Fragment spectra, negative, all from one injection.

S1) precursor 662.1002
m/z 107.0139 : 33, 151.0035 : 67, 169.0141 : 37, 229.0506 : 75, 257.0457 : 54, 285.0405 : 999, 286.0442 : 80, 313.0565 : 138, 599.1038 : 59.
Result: Unassigned. Energy setting: 27.5.

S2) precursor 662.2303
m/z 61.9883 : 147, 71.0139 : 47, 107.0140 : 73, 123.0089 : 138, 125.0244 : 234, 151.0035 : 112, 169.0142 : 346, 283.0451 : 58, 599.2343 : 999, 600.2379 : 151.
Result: Unknown. Energy setting: 27.5.

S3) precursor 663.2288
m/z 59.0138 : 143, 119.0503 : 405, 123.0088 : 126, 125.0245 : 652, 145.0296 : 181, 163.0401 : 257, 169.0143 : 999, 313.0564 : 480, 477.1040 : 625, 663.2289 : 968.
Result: Ion C32H39O15-, likely [M-H]- of C32H40O15; structure open. Energy setting: 27.5.
Assigned peaks: 59.0138 = C2H3O2-; 119.0503 = C8H7O-; 125.0245 = C6H5O3-; 145.0296 = C9H5O2-; 163.0401 = C9H7O3-; 169.0143 = C7H5O5-; 313.0564 = C13H13O9-; 477.1040 = C22H21O12-; 663.2289 = C32H39O15- (precursor)

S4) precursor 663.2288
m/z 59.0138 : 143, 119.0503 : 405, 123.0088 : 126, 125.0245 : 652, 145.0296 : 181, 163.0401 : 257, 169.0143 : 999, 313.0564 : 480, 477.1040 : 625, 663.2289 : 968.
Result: Ion C32H39O15-, likely [M-H]- of C32H40O15; structure open. Energy setting: 27.5.
Assigned peaks: 59.0138 = C2H3O2-; 119.0503 = C8H7O-; 125.0245 = C6H5O3-; 145.0296 = C9H5O2-; 163.0401 = C9H7O3-; 169.0143 = C7H5O5-; 313.0564 = C13H13O9-; 477.1040 = C22H21O12-; 663.2289 = C32H39O15- (precursor)

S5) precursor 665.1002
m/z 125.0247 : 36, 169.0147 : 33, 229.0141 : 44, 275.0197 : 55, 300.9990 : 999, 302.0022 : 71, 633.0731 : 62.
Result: Ion C28H25O19-, likely [M-H]- of C28H26O19; structure open. Energy setting: 27.5.
Assigned peaks: 275.0197 = C13H7O7-; 633.0731 = C27H21O18-

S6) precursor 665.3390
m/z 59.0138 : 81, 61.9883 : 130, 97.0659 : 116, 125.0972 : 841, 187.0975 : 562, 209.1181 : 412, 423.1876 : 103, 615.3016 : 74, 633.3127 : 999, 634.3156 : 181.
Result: Composition C31H53O15-; not identified further. Energy setting: 27.5.
Assigned peaks: 59.0138 = C2H3O2-; 97.0659 = C6H9O-; 125.0972 = C8H13O-; 187.0975 = C9H15O4-; 209.1181 = C12H17O3-; 423.1876 = C18H31O11-; 615.3016 = C30H47O13-; 633.3127 = C30H49O14-

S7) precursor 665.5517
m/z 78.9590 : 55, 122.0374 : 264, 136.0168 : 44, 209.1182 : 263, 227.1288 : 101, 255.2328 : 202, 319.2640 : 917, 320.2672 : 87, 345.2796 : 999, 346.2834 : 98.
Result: Ion formula probably C44H73O4-. Energy setting: 27.5.
Assigned peaks: 122.0374 = C7H6O2-•; 209.1182 = C12H17O3-; 227.1288 = C12H19O4-; 255.2328 = C16H31O2-; 319.2640 = C21H35O2-; 345.2796 = C23H37O2-

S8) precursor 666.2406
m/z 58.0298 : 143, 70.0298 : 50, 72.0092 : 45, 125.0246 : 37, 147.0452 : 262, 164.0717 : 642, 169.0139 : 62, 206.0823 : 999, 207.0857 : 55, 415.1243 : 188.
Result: Unknown. Energy setting: 27.5.

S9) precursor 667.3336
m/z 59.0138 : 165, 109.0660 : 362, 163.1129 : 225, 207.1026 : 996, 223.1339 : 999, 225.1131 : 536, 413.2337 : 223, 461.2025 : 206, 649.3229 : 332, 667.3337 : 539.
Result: Ion C34H51O13-, likely [M-H]- of C34H52O13; structure open. Energy setting: 27.5.
Assigned peaks: 59.0138 = C2H3O2-; 109.0660 = C7H9O-; 163.1129 = C11H15O-; 207.1026 = C12H15O3-; 223.1339 = C13H19O3-; 225.1131 = C12H17O4-; 413.2337 = C25H33O5-; 461.2025 = C21H33O11-; 649.3229 = C34H49O12-; 667.3337 = C34H51O13- (precursor)

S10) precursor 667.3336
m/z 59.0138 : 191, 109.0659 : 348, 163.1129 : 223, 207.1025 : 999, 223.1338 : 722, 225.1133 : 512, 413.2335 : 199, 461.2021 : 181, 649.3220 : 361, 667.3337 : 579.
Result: Ion C34H51O13-, likely [M-H]- of C34H52O13; structure open. Energy setting: 27.5.
Assigned peaks: 59.0138 = C2H3O2-; 109.0659 = C7H9O-; 163.1129 = C11H15O-; 207.1025 = C12H15O3-; 223.1338 = C13H19O3-; 225.1133 = C12H17O4-; 413.2335 = C25H33O5-; 461.2021 = C21H33O11-; 649.3220 = C34H49O12-; 667.3337 = C34H51O13- (precursor)

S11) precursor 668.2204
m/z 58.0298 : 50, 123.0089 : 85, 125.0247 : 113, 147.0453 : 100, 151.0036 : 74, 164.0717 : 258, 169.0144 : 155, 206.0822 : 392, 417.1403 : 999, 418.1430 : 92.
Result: C30H38NO16- fits the precursor and fragments; [M-H]- of C30H39NO16. Structure not assigned. Energy setting: 27.5.
Assigned peaks: 58.0298 = C2H4NO-; 125.0247 = C6H5O3-; 147.0453 = C9H7O2-; 164.0717 = C9H10NO2-; 169.0144 = C7H5O5-; 206.0822 = C11H12NO3-; 417.1403 = C18H25O11-

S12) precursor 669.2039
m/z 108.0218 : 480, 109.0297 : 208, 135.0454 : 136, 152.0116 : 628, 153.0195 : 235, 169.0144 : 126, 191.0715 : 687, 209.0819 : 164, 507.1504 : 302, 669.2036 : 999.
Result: Ion C30H37O17-, likely [M-H]- of C30H38O17; structure open. Energy setting: 27.5.
Assigned peaks: 108.0218 = C6H4O2-•; 109.0297 = C6H5O2-; 135.0454 = C8H7O2-; 152.0116 = C7H4O4-•; 153.0195 = C7H5O4-; 169.0144 = C7H5O5-; 191.0715 = C11H11O3-; 209.0819 = C11H13O4-; 507.1504 = C24H27O12-; 669.2036 = C30H37O17- (precursor)

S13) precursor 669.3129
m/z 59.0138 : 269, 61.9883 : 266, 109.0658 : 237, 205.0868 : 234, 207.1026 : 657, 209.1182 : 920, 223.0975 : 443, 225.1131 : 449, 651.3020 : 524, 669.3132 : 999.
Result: The ion is best explained as C35H43F2N4O7-. Energy setting: 27.5.
Assigned peaks: 59.0138 = C2H3O2-; 109.0658 = C7H9O-; 205.0868 = C12H13O3-; 207.1026 = C12H15O3-; 209.1182 = C12H17O3-; 223.0975 = C12H15O4-; 225.1131 = C12H17O4-; 651.3020 = C35H41F2N4O6-; 669.3132 = C35H43F2N4O7- (precursor)

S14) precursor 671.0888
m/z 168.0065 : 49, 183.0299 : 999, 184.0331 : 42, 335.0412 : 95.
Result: Composition C30H23O18-; not identified further. Class: Depsides and depsidones. Energy setting: 27.5.
Possible structures for C15H12O9 [2M-H]- (probability): COC(=O)c1cc(O)c(O)c(OC(=O)c2cc(O)c(O)c(O)c2)c1: 0.30; COC(=O)c1cc(O)c(OC(=O)c2cc(O)c(O)c(O)c2)c(O)c1 (in silico): 0.05; other: 0.65
Assigned peaks: 183.0299 = C8H7O5-; 335.0412 = C15H11O9-

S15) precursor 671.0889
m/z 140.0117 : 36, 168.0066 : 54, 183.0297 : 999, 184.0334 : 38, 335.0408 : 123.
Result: Composition C30H23O18-; not identified further. Class: Depsides and depsidones. Energy setting: 27.5.
Possible structures for C15H12O9 [2M-H]- (probability): COC(=O)c1cc(O)c(O)c(OC(=O)c2cc(O)c(O)c(O)c2)c1: 0.30; COC(=O)c1cc(O)c(OC(=O)c2cc(O)c(O)c(O)c2)c(O)c1 (in silico): 0.05; other: 0.65
Assigned peaks: 183.0297 = C8H7O5-; 335.0408 = C15H11O9-

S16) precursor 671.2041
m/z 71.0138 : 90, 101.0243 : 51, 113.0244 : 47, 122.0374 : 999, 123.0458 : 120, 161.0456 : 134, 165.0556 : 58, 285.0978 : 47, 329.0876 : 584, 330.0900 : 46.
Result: Precursor ion composition C26H39O20-; no structure assigned. Energy setting: 27.5.
Assigned peaks: 71.0138 = C3H3O2-; 101.0243 = C4H5O3-; 113.0244 = C5H5O3-; 122.0374 = C7H6O2-•; 123.0458 = C7H7O2-; 161.0456 = C6H9O5-; 165.0556 = C9H9O3-; 285.0978 = C13H17O7-; 329.0876 = C14H17O9-

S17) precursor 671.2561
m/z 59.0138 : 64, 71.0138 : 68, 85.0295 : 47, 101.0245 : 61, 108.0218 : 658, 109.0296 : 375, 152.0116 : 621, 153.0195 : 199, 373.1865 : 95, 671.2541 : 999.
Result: Ion C31H43O16-, likely [M-H]- of C31H44O16; structure open. Energy setting: 27.5.
Assigned peaks: 59.0138 = C2H3O2-; 71.0138 = C3H3O2-; 85.0295 = C4H5O2-; 101.0245 = C4H5O3-; 108.0218 = C6H4O2-•; 109.0296 = C6H5O2-; 152.0116 = C7H4O4-•; 153.0195 = C7H5O4-; 373.1865 = C18H29O8-; 671.2541 = C31H43O16- (precursor)

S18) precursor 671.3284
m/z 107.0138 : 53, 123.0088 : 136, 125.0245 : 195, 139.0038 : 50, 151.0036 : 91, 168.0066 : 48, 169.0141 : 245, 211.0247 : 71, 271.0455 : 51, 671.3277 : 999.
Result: Ion C33H51O14-, likely [M-H]- of C33H52O14; structure open. Energy setting: 27.5.
Assigned peaks: 125.0245 = C6H5O3-; 168.0066 = C7H4O5-•; 169.0141 = C7H5O5-; 211.0247 = C9H7O6-; 271.0455 = C11H11O8-; 671.3277 = C33H51O14- (precursor)

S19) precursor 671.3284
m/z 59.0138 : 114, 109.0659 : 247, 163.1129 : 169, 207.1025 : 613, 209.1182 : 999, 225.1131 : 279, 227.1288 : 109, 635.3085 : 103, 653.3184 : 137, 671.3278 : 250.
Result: Ion C33H51O14-, likely [M-H]- of C33H52O14; structure open. Energy setting: 27.5.
Assigned peaks: 59.0138 = C2H3O2-; 109.0659 = C7H9O-; 163.1129 = C11H15O-; 207.1025 = C12H15O3-; 209.1182 = C12H17O3-; 225.1131 = C12H17O4-; 227.1288 = C12H19O4-; 635.3085 = C33H47O12-; 653.3184 = C33H49O13-; 671.3278 = C33H51O14- (precursor)

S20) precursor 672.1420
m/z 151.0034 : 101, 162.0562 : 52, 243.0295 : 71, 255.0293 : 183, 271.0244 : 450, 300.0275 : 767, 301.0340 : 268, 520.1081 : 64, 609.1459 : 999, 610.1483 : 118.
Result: Not annotated. Energy setting: 27.5.

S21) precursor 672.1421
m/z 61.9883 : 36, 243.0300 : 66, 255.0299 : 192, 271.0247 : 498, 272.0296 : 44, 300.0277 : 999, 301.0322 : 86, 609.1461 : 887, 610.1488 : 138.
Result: Not annotated. Energy setting: 27.5.

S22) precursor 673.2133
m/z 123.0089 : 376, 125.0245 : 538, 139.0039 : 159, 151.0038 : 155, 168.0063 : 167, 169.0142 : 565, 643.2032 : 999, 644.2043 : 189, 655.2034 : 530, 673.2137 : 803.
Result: Ion C33H37O15-, likely [M-H]- of C33H38O15; structure open. Energy setting: 27.5.
Assigned peaks: 125.0245 = C6H5O3-; 168.0063 = C7H4O5-•; 169.0142 = C7H5O5-; 643.2032 = C32H35O14-; 655.2034 = C33H35O14-; 673.2137 = C33H37O15- (precursor)

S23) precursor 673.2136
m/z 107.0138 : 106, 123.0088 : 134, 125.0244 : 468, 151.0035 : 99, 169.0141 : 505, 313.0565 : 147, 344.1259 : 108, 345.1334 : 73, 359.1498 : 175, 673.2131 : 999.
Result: Composition C33H37O15-; not identified further. Energy setting: 27.5.
Assigned peaks: 125.0244 = C6H5O3-; 169.0141 = C7H5O5-; 313.0565 = C13H13O9-; 344.1259 = C19H20O6-•; 359.1498 = C20H23O6-; 673.2131 = C33H37O15- (precursor)

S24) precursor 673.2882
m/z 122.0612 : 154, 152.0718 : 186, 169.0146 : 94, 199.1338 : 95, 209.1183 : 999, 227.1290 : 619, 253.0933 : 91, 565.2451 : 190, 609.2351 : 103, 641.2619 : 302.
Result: Ion C36H41N4O9-, likely [M-H]- of C36H42N4O9; structure open. Class: Tetrapyrroles and derivatives. Energy setting: 27.5.
Assigned peaks: 122.0612 = C7H8NO-; 152.0718 = C8H10NO2-; 169.0146 = C7H5O5-; 199.1338 = C11H19O3-; 209.1183 = C12H17O3-; 227.1290 = C12H19O4-; 253.0933 = C9H17O8-; 609.2351 = C34H33N4O7-; 641.2619 = C35H37N4O8-

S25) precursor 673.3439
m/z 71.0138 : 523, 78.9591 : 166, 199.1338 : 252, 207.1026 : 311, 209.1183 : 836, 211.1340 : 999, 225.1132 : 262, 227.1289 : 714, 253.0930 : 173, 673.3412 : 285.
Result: Composition C33H53O14-; not identified further. Energy setting: 27.5.
Assigned peaks: 71.0138 = C3H3O2-; 199.1338 = C11H19O3-; 207.1026 = C12H15O3-; 209.1183 = C12H17O3-; 211.1340 = C12H19O3-; 225.1132 = C12H17O4-; 227.1289 = C12H19O4-; 253.0930 = C9H17O8-; 673.3412 = C33H53O14- (precursor)

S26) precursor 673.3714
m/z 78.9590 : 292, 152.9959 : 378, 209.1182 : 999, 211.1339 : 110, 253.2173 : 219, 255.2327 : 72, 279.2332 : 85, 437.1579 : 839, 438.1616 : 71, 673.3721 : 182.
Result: Unassigned. Energy setting: 27.5.

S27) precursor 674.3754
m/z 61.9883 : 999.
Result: No annotation. Energy setting: 27.5.

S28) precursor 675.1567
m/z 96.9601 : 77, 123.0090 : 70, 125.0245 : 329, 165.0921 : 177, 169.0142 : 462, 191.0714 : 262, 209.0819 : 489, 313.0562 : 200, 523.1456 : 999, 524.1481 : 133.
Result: Ion C31H31O17-, likely [M-H]- of C31H32O17; structure open. Energy setting: 27.5.
Assigned peaks: 125.0245 = C6H5O3-; 165.0921 = C10H13O2-; 169.0142 = C7H5O5-; 191.0714 = C11H11O3-; 209.0819 = C11H13O4-; 313.0562 = C13H13O9-; 523.1456 = C24H27O13-

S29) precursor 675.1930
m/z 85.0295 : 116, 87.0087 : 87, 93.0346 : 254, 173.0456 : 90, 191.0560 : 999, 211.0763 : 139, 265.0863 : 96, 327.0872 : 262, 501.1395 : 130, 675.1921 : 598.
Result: Ion C32H35O16-, likely [M-H]- of C32H36O16; structure open. Energy setting: 27.5.
Possible structures for C32H36O16 [M-H]- (probability): O=C(OC1CC(O)(C(=O)O)CC(O)C1O)C1C(c2ccc(O)cc2)C(C(=O)OC2CC(O)(C(=O)O)CC(O)C2O)C1c1ccc(O)cc1 (in silico): 0.15; other: 0.85
Assigned peaks: 85.0295 = C4H5O2-; 87.0087 = C3H3O3-; 93.0346 = C6H5O-; 173.0456 = C7H9O5-; 191.0560 = C7H11O6-; 211.0763 = C14H11O2-; 327.0872 = C18H15O6-; 501.1395 = C25H25O11-; 675.1921 = C32H35O16- (precursor)

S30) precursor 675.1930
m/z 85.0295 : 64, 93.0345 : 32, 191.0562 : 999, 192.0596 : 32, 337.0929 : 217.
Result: Composition C32H35O16-; not identified further. Energy setting: 27.5.
Assigned peaks: 85.0295 = C4H5O2-; 191.0562 = C7H11O6-; 337.0929 = C16H17O8-

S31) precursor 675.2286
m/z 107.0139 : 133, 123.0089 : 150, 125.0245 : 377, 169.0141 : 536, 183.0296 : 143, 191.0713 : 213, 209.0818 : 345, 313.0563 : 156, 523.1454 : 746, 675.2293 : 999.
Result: Ion C33H39O15-, likely [M-H]- of C33H40O15; structure open. Energy setting: 27.5.
Possible structures for C33H40O15 [M-H]- (probability): COc1cc(CC(CO)C(CO)Cc2ccc(OC3OC(COC(=O)c4cc(O)c(O)c(O)c4)C(O)C(O)C3O)c(OC)c2)ccc1O (in silico): 0.12; other: 0.88
Assigned peaks: 125.0245 = C6H5O3-; 169.0141 = C7H5O5-; 183.0296 = C8H7O5-; 191.0713 = C11H11O3-; 209.0818 = C11H13O4-; 313.0563 = C13H13O9-; 523.1454 = C24H27O13-; 675.2293 = C33H39O15- (precursor)

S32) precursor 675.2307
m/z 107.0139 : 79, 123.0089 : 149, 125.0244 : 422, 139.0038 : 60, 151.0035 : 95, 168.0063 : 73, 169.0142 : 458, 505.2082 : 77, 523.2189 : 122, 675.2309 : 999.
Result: Composition C33H39O15-; not identified further. Energy setting: 27.5.
Assigned peaks: 125.0244 = C6H5O3-; 168.0063 = C7H4O5-•; 169.0142 = C7H5O5-; 505.2082 = C26H33O10-; 523.2189 = C26H35O11-; 675.2309 = C33H39O15- (precursor)

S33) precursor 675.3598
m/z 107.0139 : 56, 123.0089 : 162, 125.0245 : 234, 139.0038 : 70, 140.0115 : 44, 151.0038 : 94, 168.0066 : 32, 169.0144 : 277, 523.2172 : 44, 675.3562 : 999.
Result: Unknown. Energy setting: 27.5.

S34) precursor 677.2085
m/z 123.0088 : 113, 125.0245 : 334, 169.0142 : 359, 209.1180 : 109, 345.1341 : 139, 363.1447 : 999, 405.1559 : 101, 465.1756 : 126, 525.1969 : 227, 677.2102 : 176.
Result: Ion C32H37O16-, likely [M-H]- of C32H38O16; structure open. Energy setting: 27.5.
Assigned peaks: 125.0245 = C6H5O3-; 169.0142 = C7H5O5-; 209.1180 = C12H17O3-; 345.1341 = C19H21O6-; 363.1447 = C19H23O7-; 405.1559 = C21H25O8-; 525.1969 = C25H33O12-; 677.2102 = C32H37O16- (precursor)

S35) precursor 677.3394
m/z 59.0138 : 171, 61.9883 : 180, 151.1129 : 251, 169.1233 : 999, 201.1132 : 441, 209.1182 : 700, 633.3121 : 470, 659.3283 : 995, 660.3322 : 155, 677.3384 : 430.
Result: Composition C32H53O15-; not identified further. Energy setting: 27.5.
Assigned peaks: 59.0138 = C2H3O2-; 151.1129 = C10H15O-; 169.1233 = C10H17O2-; 201.1132 = C10H17O4-; 209.1182 = C12H17O3-; 633.3121 = C30H49O14-; 659.3283 = C32H51O14-; 677.3384 = C32H53O15- (precursor)

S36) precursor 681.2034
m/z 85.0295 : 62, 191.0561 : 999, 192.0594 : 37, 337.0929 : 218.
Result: Ion formula probably C31H37O17-. Energy setting: 27.5.
Assigned peaks: 85.0295 = C4H5O2-; 191.0561 = C7H11O6-; 337.0929 = C16H17O8-

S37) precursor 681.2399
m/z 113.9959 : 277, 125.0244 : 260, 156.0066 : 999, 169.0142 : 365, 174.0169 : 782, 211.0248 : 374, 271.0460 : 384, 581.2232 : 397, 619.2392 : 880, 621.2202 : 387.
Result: Composition C32H41O16-; not identified further. Energy setting: 27.5.
Assigned peaks: 113.9959 = C4H2O4-•; 125.0244 = C6H5O3-; 156.0066 = C6H4O5-•; 169.0142 = C7H5O5-; 174.0169 = C6H6O6-•; 211.0248 = C9H7O6-; 271.0460 = C11H11O8-; 581.2232 = C28H37O13-; 619.2392 = C31H39O13-; 621.2202 = C30H37O14-

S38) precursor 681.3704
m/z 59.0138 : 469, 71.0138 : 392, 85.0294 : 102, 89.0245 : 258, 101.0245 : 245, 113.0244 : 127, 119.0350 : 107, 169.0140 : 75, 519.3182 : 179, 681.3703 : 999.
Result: Composition C32H57O15-; not identified further. Energy setting: 27.5.
Assigned peaks: 59.0138 = C2H3O2-; 71.0138 = C3H3O2-; 85.0294 = C4H5O2-; 89.0245 = C3H5O3-; 101.0245 = C4H5O3-; 113.0244 = C5H5O3-; 119.0350 = C4H7O4-; 169.0140 = C7H5O5-; 519.3182 = C26H47O10-; 681.3703 = C32H57O15- (precursor)

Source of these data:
Study organism: Toxicodendron succedaneum
Acquired on: Q Exactive
Project: Reference metabolome of Toxicodendron succedaneum, several tissues, redundant spectra removed
